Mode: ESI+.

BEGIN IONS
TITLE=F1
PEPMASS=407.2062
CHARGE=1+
81.070 29 C6H9+
93.070 28 C7H9+
95.049 27 C6H7O+
95.086 31 C7H11+
105.070 31 C8H9+
107.085 42 C8H11+
109.065 28 C7H9O+
109.101 24 C8H13+
119.086 41 C9H11+
121.065 23 C8H9O+
121.101 29 C9H13+
123.080 26 C8H11O+
131.086 22 C10H11+
133.101 27 C10H13+
135.080 26 C9H11O+
143.086 22 C11H11+
145.101 31 C11H13+
147.081 23 C10H11O+
147.117 25 C11H15+
157.101 26 C12H13+
161.096 27 C11H13O+
171.117 22 C13H15+
173.096 30 C12H13O+
177.091 22 C11H13O2+
191.107 23 C12H15O2+
255.138 28 C17H19O2+
269.154 26 C18H21O2+
283.169 26 C19H23O2+
297.149 23 C19H21O3+
301.179 22 C19H25O3+
311.163 25 C20H23O3+ (C2H8O4 lost)
329.175 35 C20H25O4+ (C2H6O3 lost)
343.190 30 C21H27O4+ (CH2O2 + H2O lost)
371.181 23
389.198 39 C22H29O6+ (H2O lost)
407.207 100 C22H31O7+ precursor
END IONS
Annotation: Likely formula C22H30O7 ([M+H]+, ion C22H31O7+). Likely class: Prenol lipids. (p = 0.83). Elutes at 5.1 min.
Possible structures for C22H30O7 [M+H]+ (probability): COC1=CC(C)C2CC3OC(O)C(O)C4C(C)=C(OC)C(=O)C(C2(C)C1=O)C34C 0.06; Picrasin E, COC1=CC(C)C2CC3OC(=O)CC4(O)C(C)C5OCOC5C(C2(C)C1=O)C34C 0.04; none of these 0.90

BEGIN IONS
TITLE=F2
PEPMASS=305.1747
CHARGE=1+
81.070 16 C6H9+
95.085 18 C7H11+
105.070 19 C8H9+
107.086 21 C8H11+
109.065 18 C7H9O+
109.101 18 C8H13+
119.085 24 C9H11+
121.101 19 C9H13+
131.085 20 C10H11+
133.101 22 C10H13+
145.101 25 C11H13+
149.096 18 C10H13O+
157.101 33 C12H13+
159.117 28 C12H15+
161.096 20 C11H13O+
171.117 35 C13H15+
173.132 20
185.096 25 C13H13O+
185.132 30 C14H17+
199.111 29 C14H15O+
199.148 24
203.106 22 C13H15O2+
213.127 20 C15H17O+ (C3H8O3 lost)
227.107 19 C15H15O2+ (C3H10O2 lost)
227.143 26 C16H19O+ (C2H6O3 lost)
231.138 19 C15H19O2+ (C3H6O2 lost)
241.158 21 C17H21O+ (CH2O2 + H2O lost)
245.117 30 C15H17O3+ (C3H8O lost)
245.154 26 C16H21O2+ (C2H4O2 lost)
259.133 18 C16H19O3+ (C2H6O lost)
259.169 30 C17H23O2+ (CH2O2 lost)
269.154 20 C18H21O2+ (2 H2O lost)
287.128 18
287.164 57 C18H23O3+ (H2O lost)
287.200 24
305.174 100 C18H25O4+ precursor
END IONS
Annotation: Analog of parthenolide (C=C1C(=O)OC2C1CCC(C)=CCCC1(C)OC21); mass difference +56.0262, +C3H4O. Likely C18H24O4, observed as [M+H]+. Treat the relationship as a lead only. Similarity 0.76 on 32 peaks. Elutes at 5.1 min.

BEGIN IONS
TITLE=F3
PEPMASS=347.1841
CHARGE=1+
93.070 19 C7H9+
95.085 18 C7H11+
105.070 20 C8H9+
107.085 23 C8H11+
109.065 15 C7H9O+
121.101 16 C9H13+
133.101 15 C10H13+
135.080 18 C9H11O+
145.101 18 C11H13+
149.096 16 C10H13O+
157.101 26 C12H13+
159.081 17 C11H11O+
171.116 19 C13H15+
173.096 15 C12H13O+
183.117 16 C14H15+
185.133 15 C14H17+
187.112 17 C13H15O+
195.117 15 C15H15+
197.133 16 C15H17+
199.112 19 C14H15O+
209.132 16 C16H17+
213.128 16 C15H17O+
223.149 15 C17H19+
227.107 18 C15H15O2+
227.143 21 C16H19O+
241.123 20 C16H17O2+
241.158 17 C17H21O+
255.138 19 C17H19O2+ (C3H8O3 lost)
269.154 28 C18H21O2+ (C2H6O3 lost)
283.170 30 C19H23O2+ (CH2O2 + H2O lost)
287.164 22 C18H23O3+ (C2H4O2 lost)
301.180 26 C19H25O3+ (CH2O2 lost)
311.164 25 C20H23O3+ (2 H2O lost)
329.138 18
329.175 52 C20H25O4+ (H2O lost)
347.185 100 C20H27O5+ precursor
END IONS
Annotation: The ion is C20H27O5+. (p = 0.99). Elutes at 5.1 min.

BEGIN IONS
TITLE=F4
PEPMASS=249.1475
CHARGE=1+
93.070 13 C7H9+
95.049 67 C6H7O+
95.085 10 C7H11+
105.070 15 C8H9+
107.085 18 C8H11+
109.065 10 C7H9O+
111.080 11 C7H11O+
119.086 26 C9H11+
121.101 14 C9H13+
131.085 11 C10H11+
133.101 20 C10H13+
135.080 11 C9H11O+
143.086 15 C11H11+
145.101 20 C11H13+
147.080 18 C10H11O+
147.117 17 C11H15+
149.096 10 C10H13O+
157.101 14 C12H13+ (C3H8O3 lost)
159.117 12 C12H15+ (C3H6O3 lost)
161.096 20 C11H13O+ (C4H8O2 lost)
161.132 15 C12H17+ (C3H4O3 lost)
171.080 12 C12H11O+ (C3H10O2 lost)
171.116 18 C13H15+ (C2H6O3 lost)
175.075 17 C11H11O2+ (C4H10O lost)
175.111 27 C12H15O+ (C3H6O2 lost)
175.147 11 C13H19+ (C2H2O3 lost)
185.132 16 C14H17+ (CH2O2 + H2O lost)
189.091 36 C12H13O2+ (C3H8O lost)
189.127 38 C13H17O+ (C2H4O2 lost)
203.106 20 C13H15O2+ (C2H6O lost)
203.143 27 C14H19O+ (CH2O2 lost)
213.127 10 C15H17O+ (2 H2O lost)
217.084 12
231.102 18
231.138 47 C15H19O2+ (H2O lost)
249.148 100 C15H21O3+ precursor
END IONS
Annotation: Likely formula C15H20O3 ([M+H]+, ion C15H21O3+). (p = 0.79). Elutes at 5.1 min.

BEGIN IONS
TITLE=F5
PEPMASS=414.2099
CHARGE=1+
93.070 40 C7H9+
95.049 39 C6H7O+
95.086 36 C7H11+
107.085 42 C8H11+
109.101 43 C8H13+
119.086 46 C9H11+
121.101 42 C9H13+
133.101 41 C10H13+
159.117 38 C12H15+
161.096 38 C11H13O+
165.091 36 C10H13O2+
171.117 39 C13H15+
175.111 36 C12H15O+
241.122 43
255.138 35 C17H19O2+
259.132 49
269.119 39
269.154 37 C18H21O2+
273.149 44 C17H21O3+
287.127 67 C17H19O4+
301.143 49 C18H21O4+
301.180 41 C19H25O3+
305.139 37 C17H21O5+
319.154 99 C18H23O5+ (C2H9NO3 lost)
329.138 42 C19H21O5+ (CH11NO3 lost)
329.176 41
333.137 43
333.166 42
337.166 39 C18H25O6+ (C2H7NO2 lost)
347.148 93 C19H23O6+ (CH9NO2 lost)
347.186 63
361.164 36 C20H25O6+ (2 H2O + NH3 lost)
365.159 99 C19H25O7+ (CH7NO lost)
373.162 49
379.175 100 C20H27O7+ (H2O + NH3 lost)
397.185 44 C20H29O8+ (NH3 lost)
END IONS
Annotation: Likely formula C20H28O8 ([M+NH4]+, ion C20H32NO8+). (p = 0.94). Elutes at 5.1 min.

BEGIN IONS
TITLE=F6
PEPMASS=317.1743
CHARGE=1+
93.070 20 C7H9+
95.085 18 C7H11+
107.085 22 C8H11+
119.086 23 C9H11+
121.101 18 C9H13+
133.101 17 C10H13+
139.075 18 C8H11O2+
143.086 21 C11H11+
145.101 27 C11H13+
155.086 20 C12H11+
157.101 28 C12H13+
169.101 19 C13H13+
171.116 18 C13H15+
173.096 21 C12H13O+
183.117 23 C14H15+
185.132 18 C14H17+
197.097 17
197.133 33 C15H17+
211.112 25 C15H15O+
211.148 20 C16H19+
215.107 20 C14H15O2+
215.143 23 C15H19O+
225.129 17
239.107 21 C16H15O2+ (C3H10O2 lost)
239.144 23 C17H19O+ (C2H6O3 lost)
243.140 19
253.159 17 C18H21O+ (CH2O2 + H2O lost)
257.117 24 C16H17O3+ (C3H8O lost)
257.154 26 C17H21O2+ (C2H4O2 lost)
271.133 19 C17H19O3+ (C2H6O lost)
271.169 38 C18H23O2+ (CH2O2 lost)
285.148 19 C18H21O3+ (CH4O lost)
299.129 19
299.164 49 C19H23O3+ (H2O lost)
299.200 19
317.174 100 C19H25O4+ precursor
END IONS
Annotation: The ion is C19H25O4+. (p = 1.00). Elutes at 5.1 min.

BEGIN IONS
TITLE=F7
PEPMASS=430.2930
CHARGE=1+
79.054 8 C6H7+
81.034 11 C5H5O+
81.070 11 C6H9+
91.054 6 C7H7+
93.070 14 C7H9+
94.065 6 C6H8N+
95.049 22 C6H7O+
95.085 11 C7H11+
96.081 93 C6H10N+
105.070 7 C8H9+
107.085 14 C8H11+
109.065 18 C7H9O+
109.101 13 C8H13+
112.076 80 C6H10NO+
119.086 13 C9H11+
121.065 12 C8H9O+
121.101 14 C9H13+
123.080 6 C8H11O+
124.076 8 C7H10NO+
126.091 10 C7H12NO+
131.086 6 C10H11+
133.101 7 C10H13+
135.080 8 C9H11O+
145.101 11 C11H13+
147.117 7 C11H15+
149.096 7 C10H13O+
157.101 6 C12H13+
159.117 7 C12H15+
173.096 6 C12H13O+
303.159 6 C18H23O4+
317.175 6 C19H25O4+
335.148 6
345.169 6
363.183 7
395.214 7
430.295 100 C26H40NO4+ precursor
END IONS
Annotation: The ion is C26H40NO4+. (p = 1.00). Elutes at 5.1 min.

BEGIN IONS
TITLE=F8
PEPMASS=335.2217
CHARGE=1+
81.070 21 C6H9+
95.085 32 C7H11+
107.086 16 C8H11+
109.101 20 C8H13+
119.085 26 C9H11+
121.101 16 C9H13+
133.101 21 C10H13+
145.101 21 C11H13+
157.101 20 C12H13+
159.117 28 C12H15+
167.070 21 C9H11O3+
171.117 31 C13H15+
173.132 37 C13H17+
185.132 23 C14H17+
187.112 20 C13H15O+
187.148 16 C14H19+
197.132 21
199.148 22 C15H19+
201.127 15 C14H17O+
205.122 36 C13H17O2+
215.107 15
215.143 18 C15H19O+
217.122 25 C14H17O2+
219.138 33 C14H19O2+
229.122 15
243.138 46
253.195 15 C19H25+ (CH6O4 lost)
257.153 18 C17H21O2+ (C3H10O2 lost)
261.148 15 C16H21O3+ (C4H10O lost)
271.169 16 C18H23O2+ (C2H8O2 lost)
281.190 17 C20H25O+ (3 H2O lost)
299.200 45 C20H27O2+ (2 H2O lost)
305.211 46 C19H29O3+ (CH2O lost)
317.175 22
317.211 100 C20H29O3+ (H2O lost)
335.222 46 C20H31O4+ precursor
END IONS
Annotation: The ion is C20H31O4+. (p = 1.00). Elutes at 5.1 min.

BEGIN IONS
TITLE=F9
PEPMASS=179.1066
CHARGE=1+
79.054 4 C6H7+
81.070 5 C6H9+ (C5H6O2 lost)
83.049 2 C5H7O+ (C6H8O lost)
91.054 9 C7H7+ (C4H8O2 lost)
93.070 8 C7H9+ (C4H6O2 lost)
95.049 5 C6H7O+ (C5H8O lost)
95.085 5 C7H11+ (C4H4O2 lost)
105.070 17 C8H9+ (C3H6O2 lost)
107.085 12 C8H11+ (C3H4O2 lost)
109.065 9 C7H9O+ (C4H6O lost)
109.101 4 C8H13+ (C3H2O2 lost)
117.069 1
119.049 4 C8H7O+ (C3H8O lost)
119.085 19 C9H11+ (C2H4O2 lost)
121.065 4 C8H9O+ (C3H6O lost)
121.101 8 C9H13+ (C2H2O2 lost)
123.044 3 C7H7O2+ (C4H8 lost)
123.080 6 C8H11O+ (C3H4O lost)
123.117 3 C9H15+ (C2O2 lost)
131.085 1
133.065 4 C9H9O+ (C2H6O lost)
133.101 37 C10H13+ (CH2O2 lost)
135.080 2 C9H11O+ (C2H4O lost)
135.117 3 C10H15+ (CO2 lost)
137.060 7 C8H9O2+ (C3H6 lost)
137.096 8 C9H13O+ (C2H2O lost)
143.085 3 C11H11+ (2 H2O lost)
147.080 2 C10H11O+ (CH4O lost)
149.060 1
151.075 4 C9H11O2+ (C2H4 lost)
151.112 11 C10H15O+ (CO lost)
161.060 6
161.096 22 C11H13O+ (H2O lost)
161.132 5
164.083 4
179.106 100 C11H15O2+ precursor
END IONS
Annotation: The ion is C11H15O2+. (p = 1.00). Elutes at 5.2 min.

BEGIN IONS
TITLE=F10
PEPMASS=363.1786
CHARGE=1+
93.070 18 C7H9+
95.085 18 C7H11+
105.070 18 C8H9+
107.085 18 C8H11+
109.065 16 C7H9O+
119.086 19 C9H11+
123.080 16 C8H11O+
133.101 16 C10H13+
143.086 14 C11H11+
145.101 22 C11H13+
147.081 15 C10H11O+
157.101 17 C12H13+
159.117 18 C12H15+
161.096 16 C11H13O+
169.101 14 C13H13+
171.117 17 C13H15+
183.117 15 C14H15+
197.133 18 C15H17+
211.112 15 C15H15O+
225.128 19 C16H17O+
229.123 14 C15H17O2+
239.143 15 C17H19O+
243.138 20 C16H19O2+
257.154 21 C17H21O2+
271.133 15 C17H19O3+ (C3H8O3 lost)
271.169 24 C18H23O2+ (C2H4O4 lost)
285.149 29 C18H21O3+ (C2H6O3 lost)
299.164 30 C19H23O3+ (CH2O2 + H2O lost)
303.160 14 C18H23O4+ (C2H4O2 lost)
313.143 15 C19H21O4+ (CH6O2 lost)
317.175 29 C19H25O4+ (CH2O2 lost)
327.159 19 C20H23O4+ (2 H2O lost)
331.153 14 C19H23O5+ (CH4O lost)
345.169 35 C20H25O5+ (H2O lost)
345.207 16
363.179 100 C20H27O6+ precursor
END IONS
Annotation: Likely formula C20H26O6 ([M+H]+, ion C20H27O6+). (p = 0.92). Elutes at 5.2 min.

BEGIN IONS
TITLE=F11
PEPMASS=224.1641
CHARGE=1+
136.076 3
150.027 3
150.091 3 C9H12NO+ (C4H10O lost)
152.107 4 C9H14NO+ (C4H8O lost)
163.099 4
164.061 7
164.107 24 C10H14NO+ (C3H8O lost)
173.128 4
178.076 6
178.122 5 C11H16NO+ (C2H6O lost)
206.154 71 C13H20NO+ (H2O lost)
224.164 100 C13H22NO2+ precursor
END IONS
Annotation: The ion is C13H22NO2+. (p = 1.00). Elutes at 5.2 min.

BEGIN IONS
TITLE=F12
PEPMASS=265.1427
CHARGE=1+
93.070 19 C7H9+
95.049 20 C6H7O+
95.085 20 C7H11+
105.070 22 C8H9+
107.086 22 C8H11+
109.065 19 C7H9O+
109.101 20 C8H13+
119.085 33 C9H11+
121.101 26 C9H13+
131.085 24 C10H11+
133.101 25 C10H13+
135.081 18 C9H11O+
145.101 50 C11H13+
149.060 17 C9H9O2+
149.096 17 C10H13O+
151.075 16 C9H11O2+
159.081 19 C11H11O+
159.117 43 C12H15+
161.096 18 C11H13O+
163.075 18 C10H11O2+
163.112 19 C11H15O+
173.096 28 C12H13O+ (C3H8O3 lost)
173.132 27 C13H17+ (C2H4O4 lost)
177.091 20 C11H13O2+ (C4H8O2 lost)
177.127 21 C12H17O+ (C3H4O3 lost)
187.112 43 C13H15O+ (C2H6O3 lost)
191.106 35 C12H15O2+ (C3H6O2 lost)
201.127 20 C14H17O+ (CH2O2 + H2O lost)
205.085 18 C12H13O3+ (C3H8O lost)
205.122 72 C13H17O2+ (C2H4O2 lost)
215.107 16 C14H15O2+ (CH6O2 lost)
219.138 46 C14H19O2+ (CH2O2 lost)
233.117 42 C14H17O3+ (CH4O lost)
247.133 44 C15H19O3+ (H2O lost)
247.169 30
265.143 100 C15H21O4+ precursor
END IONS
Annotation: The ion is C15H21O4+. (p = 1.00). Elutes at 5.2 min.

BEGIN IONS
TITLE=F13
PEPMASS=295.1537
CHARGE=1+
81.070 29 C6H9+
93.070 42 C7H9+
95.086 36 C7H11+
105.070 32 C8H9+
107.085 43 C8H11+
109.065 32 C7H9O+
119.086 50 C9H11+
121.101 100 C9H13+
123.080 36 C8H11O+
133.101 46 C10H13+
135.081 32 C9H11O+
143.085 29 C11H11+
145.101 36 C11H13+
147.080 30 C10H11O+
147.117 42 C11H15+
149.096 74 C10H13O+
157.101 46 C12H13+
159.117 35 C12H15+
161.096 50 C11H13O+
171.117 42 C13H15+
175.112 63 C12H15O+
185.096 33 C13H13O+
189.091 35 C12H13O2+
189.127 44 C13H17O+
193.122 41 C12H17O2+
203.107 60 C13H15O2+ (C3H8O3 lost)
217.122 72 C14H17O2+ (C2H6O3 lost)
221.116 34
231.138 40 C15H19O2+ (CH2O2 + H2O lost)
235.132 80 C14H19O3+ (C2H4O2 lost)
245.117 41 C15H17O3+ (CH6O2 lost)
249.148 36 C15H21O3+ (CH2O2 lost)
263.128 46 C15H19O4+ (CH4O lost)
277.144 51 C16H21O4+ (H2O lost)
277.180 40
295.153 98 C16H23O5+ precursor
END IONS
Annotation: Likely formula C16H22O5 ([M+H]+, ion C16H23O5+). (p = 0.80). Elutes at 5.2 min.

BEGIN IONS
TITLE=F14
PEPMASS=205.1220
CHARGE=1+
81.070 9 C6H9+
85.029 9 C4H5O2+
91.054 10 C7H7+
93.070 12 C7H9+
95.085 7 C7H11+
105.070 19 C8H9+
107.085 13 C8H11+ (C5H6O2 lost)
109.065 12 C7H9O+ (C6H8O lost)
111.044 10 C6H7O2+ (C7H10 lost)
117.070 12 C9H9+ (C4H8O2 lost)
119.085 15 C9H11+ (C4H6O2 lost)
121.065 22 C8H9O+ (C5H8O lost)
121.101 33 C9H13+ (C4H4O2 lost)
123.117 5 C9H15+ (C4H2O2 lost)
131.085 26 C10H11+ (C3H6O2 lost)
133.101 9 C10H13+ (C3H4O2 lost)
135.081 10 C9H11O+ (C4H6O lost)
135.117 6 C10H15+ (C3H2O2 lost)
145.065 10 C10H9O+ (C3H8O lost)
145.101 67 C11H13+ (C2H4O2 lost)
147.080 7 C10H11O+ (C3H6O lost)
147.117 8 C11H15+ (C2H2O2 lost)
149.060 6 C9H9O2+ (C4H8 lost)
149.096 44 C10H13O+ (C3H4O lost)
159.080 14 C11H11O+ (C2H6O lost)
159.117 34 C12H15+ (CH2O2 lost)
161.096 7 C11H13O+ (C2H4O lost)
163.075 7 C10H11O2+ (C3H6 lost)
163.112 28 C11H15O+ (C2H2O lost)
167.107 8 C10H15O2+ (C3H2 lost)
173.096 16 C12H13O+ (CH4O lost)
177.091 9 C11H13O2+ (C2H4 lost)
177.127 13 C12H17O+ (CO lost)
187.075 7
187.111 16 C13H15O+ (H2O lost)
205.122 100 C13H17O2+ precursor
END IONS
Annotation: The ion is C13H17O2+. (p = 1.00) Co-elutes with F8, which gives this ion as a fragment: possibly formed in the source. Elutes at 5.2 min.

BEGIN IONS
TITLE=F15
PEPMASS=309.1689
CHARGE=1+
81.070 30 C6H9+
93.070 39 C7H9+
95.049 30 C6H7O+
95.085 37 C7H11+
105.070 32 C8H9+
107.085 43 C8H11+
109.101 29 C8H13+
119.085 46 C9H11+
121.101 74 C9H13+
133.101 44 C10H13+
135.080 29 C9H11O+
145.101 43 C11H13+
147.117 34 C11H15+
149.096 32 C10H13O+
157.101 41 C12H13+
159.117 29 C12H15+
161.096 38 C11H13O+
161.133 28 C12H17+
171.117 51 C13H15+
175.112 38 C12H15O+
185.133 37 C14H17+
189.091 33 C12H13O2+
189.127 40 C13H17O+
203.107 37 C13H15O2+
203.143 36 C14H19O+
213.127 31 C15H17O+ (C2H8O4 lost)
217.122 49 C14H17O2+ (C3H8O3 lost)
231.138 65 C15H19O2+ (C2H6O3 lost)
245.154 29 C16H21O2+ (CH2O2 + H2O lost)
249.148 46 C15H21O3+ (C2H4O2 lost)
259.133 40 C16H19O3+ (CH6O2 lost)
263.164 33 C16H23O3+ (CH2O2 lost)
277.143 50 C16H21O4+ (CH4O lost)
291.159 57 C17H23O4+ (H2O lost)
291.195 35
309.169 100 C17H25O5+ precursor
END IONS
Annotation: The ion is C17H25O5+. (p = 1.00). Elutes at 5.2 min.

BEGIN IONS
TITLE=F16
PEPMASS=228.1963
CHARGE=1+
79.054 5 C6H7+
81.070 43 C6H9+
83.086 38 C6H11+
85.065 5 C5H9O+
91.054 5 C7H7+
93.070 11 C7H9+
95.085 100 C7H11+
97.065 9 C6H9O+
97.101 27 C7H13+
99.080 3
105.070 6 C8H9+
107.085 7 C8H11+
109.101 62 C8H13+
111.080 11 C7H11O+
111.117 4 C8H15+
119.085 17 C9H11+
121.101 6 C9H13+
123.080 5 C8H11O+
123.117 8 C9H15+
129.091 3
133.101 22 C10H13+ (C3H13NO2 lost)
135.117 6 C10H15+ (C3H11NO2 lost)
137.096 8
147.117 12 C11H15+ (C2H11NO2 lost)
149.132 7 C11H17+ (C2H9NO2 lost)
151.112 4 C10H15O+ (C3H11NO lost)
151.148 11 C11H19+ (C2H7NO2 lost)
175.148 65 C13H19+ (2 H2O + NH3 lost)
193.159 27 C13H21O+ (H2O + NH3 lost)
210.185 3
211.169 8 C13H23O2+ (NH3 lost)
228.196 12 C13H26NO2+ precursor
END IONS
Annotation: The ion is C13H26NO2+. Likely class: Fatty Acyls. (p = 1.00). Elutes at 5.2 min.

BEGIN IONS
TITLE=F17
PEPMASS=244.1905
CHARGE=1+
81.070 7 C6H9+
83.086 9 C6H11+
93.070 7 C7H9+
95.085 5 C7H11+
97.065 5 C6H9O+
107.086 7 C8H11+
111.080 4 C7H11O+
121.101 6 C9H13+
149.132 29 C11H17+ (C2H9NO3 lost)
159.117 6 C12H15+ (CH11NO3 lost)
166.159 20 C11H20N+ (C2H6O3 lost)
167.143 15 C11H19O+ (C2H7NO2 lost)
177.127 4
184.170 5 C11H22NO+ (C2H4O2 lost)
194.154 4 C12H20NO+ (CH6O2 lost)
212.164 100 C12H22NO2+ (CH4O lost)
END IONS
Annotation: Likely formula C13H25NO3 ([M+H]+, ion C13H26NO3+). (p = 1.00). Elutes at 5.3 min.

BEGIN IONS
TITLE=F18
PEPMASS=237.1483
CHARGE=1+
83.049 7 C5H7O+
93.070 14 C7H9+
95.049 8 C6H7O+
95.086 11 C7H11+
105.070 9 C8H9+
107.086 20 C8H11+
109.065 10 C7H9O+
109.101 15 C8H13+
119.086 12 C9H11+
121.065 21 C8H9O+
121.101 17 C9H13+
123.080 10 C8H11O+
131.086 13 C10H11+
133.101 13 C10H13+
135.080 14 C9H11O+
135.117 15 C10H15+
137.096 8 C9H13O+
145.101 13 C11H13+ (C3H8O3 lost)
149.096 12 C10H13O+ (C4H8O2 lost)
149.132 11 C11H17+ (C3H4O3 lost)
159.081 8 C11H11O+ (C3H10O2 lost)
159.117 21 C12H15+ (C2H6O3 lost)
161.096 7 C11H13O+ (C3H8O2 lost)
163.075 9 C10H11O2+ (C4H10O lost)
163.112 17 C11H15O+ (C3H6O2 lost)
173.133 12 C13H17+ (CH2O2 + H2O lost)
177.091 24 C11H13O2+ (C3H8O lost)
177.127 100 C12H17O+ (C2H4O2 lost)
179.107 10 C11H15O2+ (C3H6O lost)
191.143 30 C13H19O+ (CH2O2 lost)
195.138 10 C12H19O2+ (C2H2O lost)
201.127 7 C14H17O+ (2 H2O lost)
205.088 8
205.122 91 C13H17O2+ (CH4O lost)
219.138 30 C14H19O2+ (H2O lost)
237.148 43 C14H21O3+ precursor
END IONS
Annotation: Likely formula C14H20O3 ([M+H]+, ion C14H21O3+). (p = 0.90). Elutes at 5.3 min.

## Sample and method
Source given for the study: environmental samples
Mass spectrometer: Q Exactive
Study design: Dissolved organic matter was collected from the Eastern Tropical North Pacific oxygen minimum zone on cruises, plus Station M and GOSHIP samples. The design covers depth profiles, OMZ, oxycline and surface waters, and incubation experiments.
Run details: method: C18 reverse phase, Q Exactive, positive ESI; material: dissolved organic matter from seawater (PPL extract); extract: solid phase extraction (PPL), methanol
Project: Lab ETNP 2017 and 2018
Keywords: DOM, marine metabolomes
Accession: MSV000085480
